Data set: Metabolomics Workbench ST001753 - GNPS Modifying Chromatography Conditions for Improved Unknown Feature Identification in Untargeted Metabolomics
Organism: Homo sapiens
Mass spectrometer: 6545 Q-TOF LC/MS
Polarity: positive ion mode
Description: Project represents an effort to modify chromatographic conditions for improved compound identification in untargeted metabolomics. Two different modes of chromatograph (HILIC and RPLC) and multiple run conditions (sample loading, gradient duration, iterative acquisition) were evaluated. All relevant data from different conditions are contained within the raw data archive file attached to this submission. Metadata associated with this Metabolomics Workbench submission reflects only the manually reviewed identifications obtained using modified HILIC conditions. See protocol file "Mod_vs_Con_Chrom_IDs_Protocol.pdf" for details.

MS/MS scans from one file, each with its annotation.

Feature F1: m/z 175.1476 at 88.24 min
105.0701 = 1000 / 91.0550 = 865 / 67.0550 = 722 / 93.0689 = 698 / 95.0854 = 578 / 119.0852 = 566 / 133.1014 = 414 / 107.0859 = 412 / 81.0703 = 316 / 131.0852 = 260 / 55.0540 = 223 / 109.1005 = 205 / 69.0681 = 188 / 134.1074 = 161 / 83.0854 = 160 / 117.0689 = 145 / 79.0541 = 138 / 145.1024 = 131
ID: The ion is C13H19+. Confidence 1.00.
Peak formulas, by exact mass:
- m/z 55.0540 C4H7+
- m/z 67.0550 C5H7+
- m/z 79.0541 C6H7+
- m/z 81.0703 C6H9+
- m/z 83.0854 C6H11+
- m/z 91.0550 C7H7+
- m/z 93.0689 C7H9+
- m/z 95.0854 C7H11+
- m/z 105.0701 C8H9+
- m/z 107.0859 C8H11+
- m/z 109.1005 C8H13+
- m/z 117.0689 C9H9+
- m/z 119.0852 C9H11+
- m/z 131.0852 C10H11+
- m/z 133.1014 C10H13+

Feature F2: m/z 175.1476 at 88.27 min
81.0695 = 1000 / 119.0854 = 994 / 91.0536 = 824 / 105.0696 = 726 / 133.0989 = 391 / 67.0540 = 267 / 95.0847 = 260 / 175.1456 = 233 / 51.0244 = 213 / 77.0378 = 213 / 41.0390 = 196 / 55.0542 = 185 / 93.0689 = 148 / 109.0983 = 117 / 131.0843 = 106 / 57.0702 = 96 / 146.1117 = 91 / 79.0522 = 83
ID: The ion is C13H19+. Confidence 1.00.
Peak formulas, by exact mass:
- m/z 41.0390 C3H5+
- m/z 55.0542 C4H7+
- m/z 57.0702 C4H9+
- m/z 67.0540 C5H7+
- m/z 77.0378 C6H5+
- m/z 81.0695 C6H9+
- m/z 91.0536 C7H7+
- m/z 93.0689 C7H9+
- m/z 95.0847 C7H11+
- m/z 105.0696 C8H9+
- m/z 119.0854 C9H11+
- m/z 131.0843 C10H11+

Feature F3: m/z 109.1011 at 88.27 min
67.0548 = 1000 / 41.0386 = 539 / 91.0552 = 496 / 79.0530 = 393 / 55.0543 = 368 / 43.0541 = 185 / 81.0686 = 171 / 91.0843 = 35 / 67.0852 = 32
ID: The ion is C8H13+. Confidence 0.99.
Peak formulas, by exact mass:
- m/z 41.0386 C3H5+
- m/z 43.0541 C3H7+
- m/z 55.0543 C4H7+
- m/z 67.0548 C5H7+
- m/z 79.0530 C6H7+
- m/z 81.0686 C6H9+

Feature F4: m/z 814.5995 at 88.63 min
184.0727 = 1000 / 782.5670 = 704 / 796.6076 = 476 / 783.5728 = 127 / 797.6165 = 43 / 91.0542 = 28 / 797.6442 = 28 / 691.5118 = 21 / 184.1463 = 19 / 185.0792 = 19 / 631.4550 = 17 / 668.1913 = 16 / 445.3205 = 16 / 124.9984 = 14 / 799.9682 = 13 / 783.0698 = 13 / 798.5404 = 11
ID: No confident match or formula.

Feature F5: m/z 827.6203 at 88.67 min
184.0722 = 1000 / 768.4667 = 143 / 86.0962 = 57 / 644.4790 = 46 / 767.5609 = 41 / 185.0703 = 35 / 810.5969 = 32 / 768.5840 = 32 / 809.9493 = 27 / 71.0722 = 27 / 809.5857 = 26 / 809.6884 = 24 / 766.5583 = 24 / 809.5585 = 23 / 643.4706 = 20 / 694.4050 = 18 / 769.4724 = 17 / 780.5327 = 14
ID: Not annotated.

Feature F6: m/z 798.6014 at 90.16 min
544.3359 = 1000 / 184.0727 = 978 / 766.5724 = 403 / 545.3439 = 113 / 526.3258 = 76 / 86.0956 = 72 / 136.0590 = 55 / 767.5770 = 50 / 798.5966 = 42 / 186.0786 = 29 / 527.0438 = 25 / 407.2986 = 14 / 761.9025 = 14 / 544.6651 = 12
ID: The ion is C45H85NO8P+. Confidence 0.99.
Peak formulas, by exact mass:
- m/z 86.0956 C5H12N+
- m/z 136.0590 C4H10NO4+
- m/z 184.0727 C5H15NO4P+
- m/z 526.3258 C28H49NO6P+
- m/z 544.3359 C28H51NO7P+
- m/z 766.5724 C44H81NO7P+
- m/z 798.5966 precursor

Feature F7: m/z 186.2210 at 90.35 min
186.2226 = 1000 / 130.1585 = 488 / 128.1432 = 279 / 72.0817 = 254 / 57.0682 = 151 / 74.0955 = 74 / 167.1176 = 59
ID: The ion is C12H28N+. Confidence 1.00.
Peak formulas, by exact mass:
- m/z 72.0817 C4H10N+
- m/z 74.0955 C4H12N+
- m/z 128.1432 C8H18N+
- m/z 130.1585 C8H20N+
- m/z 186.2226 precursor

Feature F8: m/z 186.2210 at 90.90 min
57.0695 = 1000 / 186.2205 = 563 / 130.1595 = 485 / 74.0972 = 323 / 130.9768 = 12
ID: The ion is C12H28N+. Confidence 1.00.
Peak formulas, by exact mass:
- m/z 57.0695 C4H9+
- m/z 74.0972 C4H12N+
- m/z 130.1595 C8H20N+
- m/z 186.2205 precursor
